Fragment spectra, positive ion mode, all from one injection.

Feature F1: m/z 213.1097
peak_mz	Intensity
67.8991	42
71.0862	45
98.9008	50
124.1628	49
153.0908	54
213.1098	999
Not annotated. Retention 33.4 min.

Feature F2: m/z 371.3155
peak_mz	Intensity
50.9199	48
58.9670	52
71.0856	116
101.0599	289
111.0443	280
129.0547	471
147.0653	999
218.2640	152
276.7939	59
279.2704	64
[M+H]+ of C22H42O4. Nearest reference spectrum Di(2-ethylhexyl) adipate, CCCCC(CC)COC(=O)CCCCC(=O)OCC(CC)CCCC; the fit is partial, so an isomer is as likely. Retention 28.5 min.
Peak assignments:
- m/z 71.0856 C5H11+
- m/z 101.0599 C5H9O2+
- m/z 111.0443 C6H7O2+
- m/z 129.0547 C6H9O3+
- m/z 147.0653 C6H11O4+

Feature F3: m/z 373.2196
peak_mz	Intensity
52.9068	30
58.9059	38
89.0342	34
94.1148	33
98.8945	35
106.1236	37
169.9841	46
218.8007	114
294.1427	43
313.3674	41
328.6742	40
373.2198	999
Not annotated. Retention 25.9 min.

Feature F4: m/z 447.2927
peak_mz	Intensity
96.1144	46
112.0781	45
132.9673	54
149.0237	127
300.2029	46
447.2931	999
No confident match or formula. Retention 33.3 min.

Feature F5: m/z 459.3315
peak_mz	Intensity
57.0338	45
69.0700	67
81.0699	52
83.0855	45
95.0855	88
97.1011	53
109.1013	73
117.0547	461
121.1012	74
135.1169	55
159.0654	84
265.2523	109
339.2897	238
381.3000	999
C25H47O7+; most likely C25H46O7 as [M+H]+. No structure assigned. (p = 0.99). Retention 25.0 min.
Ranked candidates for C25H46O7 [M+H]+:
- CCCCCCCCCCCCCCCC(CC(=O)OC(CO)COC(C)=O)OC(C)=O (9%)
- none of these (91%)
Peak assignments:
- m/z 57.0338 C3H5O+
- m/z 69.0700 C5H9+
- m/z 81.0699 C6H9+
- m/z 83.0855 C6H11+
- m/z 95.0855 C7H11+
- m/z 97.1011 C7H13+
- m/z 109.1013 C8H13+
- m/z 117.0547 C5H9O3+
- m/z 121.1012 C9H13+
- m/z 135.1169 C10H15+
- m/z 159.0654 C7H11O4+
- m/z 265.2523 C18H33O+
- m/z 339.2897 C21H39O3+
- m/z 381.3000 C23H41O4+

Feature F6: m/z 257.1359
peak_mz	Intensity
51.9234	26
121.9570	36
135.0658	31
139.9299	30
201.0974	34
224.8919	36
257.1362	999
Unknown. Retention 32.9 min.

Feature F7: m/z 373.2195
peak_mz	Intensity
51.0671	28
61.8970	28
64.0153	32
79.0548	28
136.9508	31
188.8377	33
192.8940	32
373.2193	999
Unknown. Retention 32.4 min.

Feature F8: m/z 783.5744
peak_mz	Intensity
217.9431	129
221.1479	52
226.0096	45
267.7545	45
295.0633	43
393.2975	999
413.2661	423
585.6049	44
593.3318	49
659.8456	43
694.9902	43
Unassigned. Retention 28.4 min.

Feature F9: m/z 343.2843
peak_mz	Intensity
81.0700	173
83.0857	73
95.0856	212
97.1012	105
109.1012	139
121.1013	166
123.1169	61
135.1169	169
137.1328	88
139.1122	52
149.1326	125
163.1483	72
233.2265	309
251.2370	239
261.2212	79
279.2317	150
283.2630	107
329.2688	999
C20H39O4+; most likely C20H38O4 as [M+H]+. No structure assigned. (p = 0.99). Retention 26.7 min.
Ranked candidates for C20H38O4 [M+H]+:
- Dimethyl octadecanedioate, COC(=O)CCCCCCCCCCCCCCCCC(=O)OC (19%)
- none of these (81%)
Peak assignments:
- m/z 81.0700 C6H9+
- m/z 83.0857 C6H11+
- m/z 95.0856 C7H11+
- m/z 97.1012 C7H13+
- m/z 109.1012 C8H13+
- m/z 121.1013 C9H13+
- m/z 123.1169 C9H15+
- m/z 135.1169 C10H15+
- m/z 137.1328 C10H17+
- m/z 139.1122 C9H15O+
- m/z 149.1326 C11H17+
- m/z 163.1483 C12H19+
- m/z 233.2265 C17H29+
- m/z 251.2370 C17H31O+
- m/z 261.2212 C18H29O+
- m/z 279.2317 C18H31O2+
- m/z 283.2630 C18H35O2+
- m/z 329.2688 C19H37O4+

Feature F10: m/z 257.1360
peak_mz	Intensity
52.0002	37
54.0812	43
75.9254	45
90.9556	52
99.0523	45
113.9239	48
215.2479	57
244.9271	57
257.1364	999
Unassigned. Retention 30.3 min.

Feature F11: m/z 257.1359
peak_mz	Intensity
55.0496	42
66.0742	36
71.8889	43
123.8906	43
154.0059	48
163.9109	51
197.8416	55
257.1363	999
No confident match or formula. Retention 28.5 min.

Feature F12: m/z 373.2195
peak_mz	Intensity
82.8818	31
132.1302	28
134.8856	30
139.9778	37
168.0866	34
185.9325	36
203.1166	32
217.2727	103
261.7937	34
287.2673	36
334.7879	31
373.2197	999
Not annotated. Retention 25.2 min.

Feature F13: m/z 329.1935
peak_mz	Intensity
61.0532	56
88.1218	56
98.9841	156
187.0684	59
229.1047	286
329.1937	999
Unknown. Retention 31.3 min.

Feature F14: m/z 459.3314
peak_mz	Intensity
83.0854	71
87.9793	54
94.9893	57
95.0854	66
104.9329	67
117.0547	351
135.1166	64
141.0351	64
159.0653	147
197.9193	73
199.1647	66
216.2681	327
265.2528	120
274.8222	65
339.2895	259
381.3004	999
C25H47O7+; most likely C25H46O7 as [M+H]+. No structure assigned. (p = 0.94). Retention 25.4 min.
Ranked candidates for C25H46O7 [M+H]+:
- CCCCCCCCCCCCCCCC(CC(=O)OC(CO)COC(C)=O)OC(C)=O (9%)
- none of these (91%)
Peak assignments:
- m/z 83.0854 C6H11+
- m/z 95.0854 C7H11+
- m/z 117.0547 C5H9O3+
- m/z 135.1166 C10H15+
- m/z 159.0653 C7H11O4+
- m/z 265.2528 C18H33O+
- m/z 339.2895 C21H39O3+
- m/z 381.3004 C23H41O4+

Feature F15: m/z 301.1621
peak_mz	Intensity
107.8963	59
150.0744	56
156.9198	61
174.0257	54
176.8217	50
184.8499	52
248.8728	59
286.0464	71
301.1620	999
No confident match or formula. Retention 32.0 min.

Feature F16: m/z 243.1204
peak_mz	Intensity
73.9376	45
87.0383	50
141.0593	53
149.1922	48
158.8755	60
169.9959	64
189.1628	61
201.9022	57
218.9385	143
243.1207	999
No confident match or formula. Retention 27.0 min.

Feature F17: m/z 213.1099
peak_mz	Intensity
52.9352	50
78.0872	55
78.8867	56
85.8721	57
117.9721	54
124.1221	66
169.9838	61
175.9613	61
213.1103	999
Unknown. Retention 27.6 min.

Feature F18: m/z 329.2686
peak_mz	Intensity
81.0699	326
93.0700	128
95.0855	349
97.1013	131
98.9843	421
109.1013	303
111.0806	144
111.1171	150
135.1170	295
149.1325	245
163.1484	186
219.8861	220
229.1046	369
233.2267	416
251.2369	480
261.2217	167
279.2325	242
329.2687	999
C19H37O4+; most likely C19H36O4 as [M+H]+. No structure assigned. (p = 0.94). Retention 26.6 min.
Peak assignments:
- m/z 81.0699 C6H9+
- m/z 93.0700 C7H9+
- m/z 95.0855 C7H11+
- m/z 97.1013 C7H13+
- m/z 109.1013 C8H13+
- m/z 111.0806 C7H11O+
- m/z 111.1171 C8H15+
- m/z 135.1170 C10H15+
- m/z 149.1325 C11H17+
- m/z 163.1484 C12H19+
- m/z 233.2267 C17H29+
- m/z 251.2369 C17H31O+
- m/z 261.2217 C18H29O+
- m/z 279.2325 C18H31O2+
- m/z 329.2687 C19H37O4+ (precursor)

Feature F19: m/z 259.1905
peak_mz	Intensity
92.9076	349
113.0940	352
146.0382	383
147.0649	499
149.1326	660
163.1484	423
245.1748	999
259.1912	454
C14H27O4+; most likely C14H26O4 as [M+H]+. No structure assigned. (p = 0.95). Retention 25.5 min.
Ranked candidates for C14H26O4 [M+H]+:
- Tetradecanedioic acid, O=C(O)CCCCCCCCCCCCC(=O)O (28%)
- none of these (72%)
Peak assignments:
- m/z 147.0649 C6H11O4+
- m/z 149.1326 C11H17+
- m/z 163.1484 C12H19+
- m/z 245.1748 C13H25O4+
- m/z 259.1912 C14H27O4+ (precursor)

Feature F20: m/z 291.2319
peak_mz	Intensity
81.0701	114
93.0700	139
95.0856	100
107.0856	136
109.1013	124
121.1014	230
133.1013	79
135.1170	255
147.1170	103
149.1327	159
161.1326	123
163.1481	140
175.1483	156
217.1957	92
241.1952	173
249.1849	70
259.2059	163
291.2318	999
The ion is C19H31O2+. (p = 1.00). Retention 25.3 min.
Peak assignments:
- m/z 81.0701 C6H9+
- m/z 93.0700 C7H9+
- m/z 95.0856 C7H11+
- m/z 107.0856 C8H11+
- m/z 109.1013 C8H13+
- m/z 121.1014 C9H13+
- m/z 133.1013 C10H13+
- m/z 135.1170 C10H15+
- m/z 147.1170 C11H15+
- m/z 149.1327 C11H17+
- m/z 161.1326 C12H17+
- m/z 163.1481 C12H19+
- m/z 175.1483 C13H19+
- m/z 217.1957 C16H25+
- m/z 241.1952 C18H25+
- m/z 249.1849 C16H25O2+
- m/z 259.2059 C18H27O+
- m/z 291.2318 C19H31O2+ (precursor)

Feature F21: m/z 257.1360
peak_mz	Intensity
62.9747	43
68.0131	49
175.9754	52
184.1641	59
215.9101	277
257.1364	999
No annotation. Retention 27.5 min.

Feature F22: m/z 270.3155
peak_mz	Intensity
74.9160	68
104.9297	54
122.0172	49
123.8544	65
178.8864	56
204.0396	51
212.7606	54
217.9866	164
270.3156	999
Unassigned. Retention 25.6 min.

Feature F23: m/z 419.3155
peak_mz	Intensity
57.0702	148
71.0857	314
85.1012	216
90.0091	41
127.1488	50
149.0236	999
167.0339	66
Level 4: C26H43O4+. Retention 29.9 min.
Peak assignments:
- m/z 57.0702 C4H9+
- m/z 71.0857 C5H11+
- m/z 85.1012 C6H13+
- m/z 127.1488 C9H19+
- m/z 149.0236 C8H5O3+
- m/z 167.0339 C8H7O4+

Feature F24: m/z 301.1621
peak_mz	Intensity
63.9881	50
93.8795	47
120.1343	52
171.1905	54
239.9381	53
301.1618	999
No confident match or formula. Retention 33.4 min.

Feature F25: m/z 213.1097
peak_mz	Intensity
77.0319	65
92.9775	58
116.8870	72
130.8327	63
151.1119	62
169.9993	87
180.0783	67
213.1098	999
No annotation. Retention 28.4 min.

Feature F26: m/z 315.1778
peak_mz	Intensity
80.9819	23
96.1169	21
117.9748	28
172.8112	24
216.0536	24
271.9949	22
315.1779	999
No confident match or formula. Retention 31.0 min.

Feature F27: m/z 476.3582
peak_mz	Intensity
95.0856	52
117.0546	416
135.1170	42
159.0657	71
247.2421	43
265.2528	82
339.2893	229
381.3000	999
C25H50NO7+; most likely C25H46O7 as [M+NH4]+. No structure assigned. (p = 0.99). Retention 25.2 min.
Ranked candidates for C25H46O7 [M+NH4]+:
- CCCCCCCCCCCCCCCC(CC(=O)OC(CO)COC(C)=O)OC(C)=O (9%)
- none of these (91%)
Peak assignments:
- m/z 95.0856 C7H11+
- m/z 117.0546 C5H9O3+
- m/z 135.1170 C10H15+
- m/z 159.0657 C7H11O4+
- m/z 247.2421 C18H31+
- m/z 265.2528 C18H33O+
- m/z 339.2893 C21H39O3+
- m/z 381.3000 C23H41O4+

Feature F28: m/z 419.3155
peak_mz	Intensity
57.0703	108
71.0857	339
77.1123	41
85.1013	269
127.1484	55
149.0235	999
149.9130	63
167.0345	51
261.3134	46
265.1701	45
Formula only (level 4): ion C26H43O4+; adduct uncertain. Retention 29.6 min.
Peak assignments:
- m/z 57.0703 C4H9+
- m/z 71.0857 C5H11+
- m/z 85.1013 C6H13+
- m/z 127.1484 C9H19+
- m/z 149.0235 C8H5O3+
- m/z 167.0345 C8H7O4+

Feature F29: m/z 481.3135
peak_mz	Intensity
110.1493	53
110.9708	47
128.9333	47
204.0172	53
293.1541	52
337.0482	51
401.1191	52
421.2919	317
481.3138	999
No annotation. Retention 26.2 min.

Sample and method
Source given for the study: environmental samples
This injection: method: laboratory 24; extract: PPL solid-phase extraction; material: marine dissolved organic matter, PPL extract
Study: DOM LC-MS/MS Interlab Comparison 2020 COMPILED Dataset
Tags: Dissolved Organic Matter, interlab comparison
